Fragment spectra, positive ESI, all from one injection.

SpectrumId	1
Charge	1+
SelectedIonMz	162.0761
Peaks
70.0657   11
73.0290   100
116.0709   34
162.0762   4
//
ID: Ion formula C6H12NO4+; adduct and structure open. It comes off at 13.0 min.

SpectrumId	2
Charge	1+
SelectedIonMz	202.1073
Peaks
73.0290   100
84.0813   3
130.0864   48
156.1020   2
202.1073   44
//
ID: Ion formula C9H16NO4+; adduct and structure open. It comes off at 13.4 min.

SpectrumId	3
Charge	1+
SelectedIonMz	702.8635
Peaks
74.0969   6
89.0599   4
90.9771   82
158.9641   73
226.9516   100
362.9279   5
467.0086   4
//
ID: Unassigned. It comes off at 12.9 min.

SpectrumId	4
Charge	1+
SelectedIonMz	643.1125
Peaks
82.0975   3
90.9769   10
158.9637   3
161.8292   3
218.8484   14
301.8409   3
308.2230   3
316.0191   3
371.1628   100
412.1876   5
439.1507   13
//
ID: Not annotated. It comes off at 13.0 min.

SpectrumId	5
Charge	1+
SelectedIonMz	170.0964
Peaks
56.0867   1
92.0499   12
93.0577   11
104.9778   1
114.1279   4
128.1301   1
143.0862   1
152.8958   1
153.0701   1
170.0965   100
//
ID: Ion formula C12H12N+; adduct and structure open. Likely class: Benzene and substituted derivatives. It comes off at 13.0 min.

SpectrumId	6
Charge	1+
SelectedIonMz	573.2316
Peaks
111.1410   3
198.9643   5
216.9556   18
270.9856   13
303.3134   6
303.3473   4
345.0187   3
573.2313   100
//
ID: Unassigned. It comes off at 13.3 min.

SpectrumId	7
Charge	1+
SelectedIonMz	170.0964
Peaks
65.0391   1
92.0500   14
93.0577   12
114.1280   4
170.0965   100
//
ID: Ion formula C12H12N+; adduct and structure open. It comes off at 13.4 min.

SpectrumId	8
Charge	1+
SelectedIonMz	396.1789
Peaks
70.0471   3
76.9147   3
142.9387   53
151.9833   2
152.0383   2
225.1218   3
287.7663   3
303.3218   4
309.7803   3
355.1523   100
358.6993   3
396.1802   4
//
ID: No annotation. It comes off at 13.2 min.

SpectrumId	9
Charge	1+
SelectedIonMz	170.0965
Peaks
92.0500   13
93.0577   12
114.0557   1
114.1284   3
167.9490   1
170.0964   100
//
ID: Ion formula C12H12N+; adduct and structure open. It comes off at 12.9 min.

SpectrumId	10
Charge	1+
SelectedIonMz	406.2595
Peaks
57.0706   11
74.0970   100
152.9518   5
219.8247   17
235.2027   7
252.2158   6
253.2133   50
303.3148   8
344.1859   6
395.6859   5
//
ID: Not annotated. It comes off at 13.0 min.

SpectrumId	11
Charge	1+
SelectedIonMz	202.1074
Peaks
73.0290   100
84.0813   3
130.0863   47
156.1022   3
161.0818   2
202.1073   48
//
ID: Ion formula C9H16NO4+; adduct and structure open. Likely class: Carboxylic acids and derivatives. It comes off at 13.1 min.

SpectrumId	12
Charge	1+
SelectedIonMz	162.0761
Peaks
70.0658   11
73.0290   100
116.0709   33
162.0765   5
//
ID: Ion formula C6H12NO4+; adduct and structure open. It comes off at 12.9 min.

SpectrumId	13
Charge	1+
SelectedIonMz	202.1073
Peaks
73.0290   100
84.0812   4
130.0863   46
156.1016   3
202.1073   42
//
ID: Ion formula C9H16NO4+; adduct and structure open. It comes off at 13.2 min.

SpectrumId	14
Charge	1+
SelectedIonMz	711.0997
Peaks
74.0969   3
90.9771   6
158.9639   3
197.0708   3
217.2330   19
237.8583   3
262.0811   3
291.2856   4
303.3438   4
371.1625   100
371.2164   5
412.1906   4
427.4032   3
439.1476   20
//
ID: Unassigned. It comes off at 12.9 min.

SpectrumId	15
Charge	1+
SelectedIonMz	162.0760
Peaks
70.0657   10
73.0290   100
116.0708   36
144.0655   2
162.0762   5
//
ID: Ion formula C6H12NO4+; adduct and structure open. It comes off at 13.2 min.

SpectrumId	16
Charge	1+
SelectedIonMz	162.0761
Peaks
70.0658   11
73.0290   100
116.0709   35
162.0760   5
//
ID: Ion formula C6H12NO4+; adduct and structure open. It comes off at 13.3 min.

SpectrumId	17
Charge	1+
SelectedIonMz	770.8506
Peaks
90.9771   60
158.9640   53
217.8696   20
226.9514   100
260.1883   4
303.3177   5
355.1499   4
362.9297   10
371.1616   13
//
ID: No annotation. It comes off at 13.1 min.

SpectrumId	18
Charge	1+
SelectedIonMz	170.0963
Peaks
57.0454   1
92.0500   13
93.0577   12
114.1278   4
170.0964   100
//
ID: Ion formula C12H12N+; adduct and structure open. It comes off at 12.8 min.

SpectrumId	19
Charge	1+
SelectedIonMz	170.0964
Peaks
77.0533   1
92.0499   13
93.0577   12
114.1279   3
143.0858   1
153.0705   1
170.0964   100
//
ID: Ion formula C12H12N+; adduct and structure open. Likely class: Benzene and substituted derivatives. It comes off at 13.1 min.

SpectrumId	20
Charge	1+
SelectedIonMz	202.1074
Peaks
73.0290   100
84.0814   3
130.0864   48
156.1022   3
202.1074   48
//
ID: Ion formula C9H16NO4+; adduct and structure open. It comes off at 13.4 min.

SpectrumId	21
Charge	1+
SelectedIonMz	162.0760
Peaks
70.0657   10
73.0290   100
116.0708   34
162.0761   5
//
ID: Ion formula C6H12NO4+; adduct and structure open. It comes off at 12.8 min.

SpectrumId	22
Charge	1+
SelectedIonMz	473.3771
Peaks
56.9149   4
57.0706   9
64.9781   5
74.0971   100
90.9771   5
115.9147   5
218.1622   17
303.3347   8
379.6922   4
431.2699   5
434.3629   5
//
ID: Not annotated. It comes off at 13.3 min.

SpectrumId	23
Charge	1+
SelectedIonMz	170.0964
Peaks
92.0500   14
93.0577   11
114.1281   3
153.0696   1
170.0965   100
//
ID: Ion formula C12H12N+; adduct and structure open. It comes off at 13.2 min.

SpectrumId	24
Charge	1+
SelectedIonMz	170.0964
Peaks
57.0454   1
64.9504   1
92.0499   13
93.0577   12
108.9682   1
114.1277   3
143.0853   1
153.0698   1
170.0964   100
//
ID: Ion formula C12H12N+; adduct and structure open. It comes off at 13.3 min.

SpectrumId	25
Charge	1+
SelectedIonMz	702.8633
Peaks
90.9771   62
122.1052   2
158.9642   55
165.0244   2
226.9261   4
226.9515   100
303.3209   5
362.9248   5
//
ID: No confident match or formula. It comes off at 13.4 min.

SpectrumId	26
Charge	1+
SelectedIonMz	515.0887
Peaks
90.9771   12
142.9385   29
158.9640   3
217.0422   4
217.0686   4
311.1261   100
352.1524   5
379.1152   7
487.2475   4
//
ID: No annotation. It comes off at 13.4 min.

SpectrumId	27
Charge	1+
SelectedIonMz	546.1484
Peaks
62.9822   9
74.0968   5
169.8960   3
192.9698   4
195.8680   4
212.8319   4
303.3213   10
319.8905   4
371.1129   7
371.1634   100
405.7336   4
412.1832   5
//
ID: Unassigned. It comes off at 13.0 min.

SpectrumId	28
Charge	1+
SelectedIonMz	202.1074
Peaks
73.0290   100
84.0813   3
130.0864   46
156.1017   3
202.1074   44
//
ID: Ion formula C9H16NO4+; adduct and structure open. Likely class: Carboxylic acids and derivatives. It comes off at 13.0 min.

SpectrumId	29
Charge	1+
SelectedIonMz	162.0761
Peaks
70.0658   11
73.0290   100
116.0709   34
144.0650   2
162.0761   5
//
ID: Ion formula C6H12NO4+; adduct and structure open. It comes off at 13.1 min.

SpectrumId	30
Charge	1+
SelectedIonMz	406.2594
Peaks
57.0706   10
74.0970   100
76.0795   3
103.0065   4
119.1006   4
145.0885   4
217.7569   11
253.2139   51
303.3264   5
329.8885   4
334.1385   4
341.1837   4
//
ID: Not annotated. It comes off at 13.2 min.

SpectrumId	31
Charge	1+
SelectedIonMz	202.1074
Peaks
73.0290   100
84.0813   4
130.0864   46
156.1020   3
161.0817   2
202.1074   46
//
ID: Ion formula C9H16NO4+; adduct and structure open. Likely class: Carboxylic acids and derivatives. It comes off at 12.9 min.

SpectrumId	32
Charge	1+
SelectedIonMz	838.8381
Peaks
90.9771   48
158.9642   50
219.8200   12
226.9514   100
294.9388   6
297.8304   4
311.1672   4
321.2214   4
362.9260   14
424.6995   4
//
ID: No annotation. It comes off at 13.3 min.

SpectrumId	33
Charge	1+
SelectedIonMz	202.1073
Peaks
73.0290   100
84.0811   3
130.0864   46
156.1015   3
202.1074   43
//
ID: Ion formula C9H16NO4+; adduct and structure open. It comes off at 13.3 min.

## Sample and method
Source given for the study: environmental samples
Acquired on: Q Exactive HF
Preparation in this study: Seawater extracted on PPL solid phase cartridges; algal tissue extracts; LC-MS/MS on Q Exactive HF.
Extract: PPL solid phase extraction
Water position: Benthos
Material: seawater dissolved organic matter
Setting: kelp forest site 1
Title: Non-targeted Metabolomics from Kelp Forest Dissolved Organic Matter
Repository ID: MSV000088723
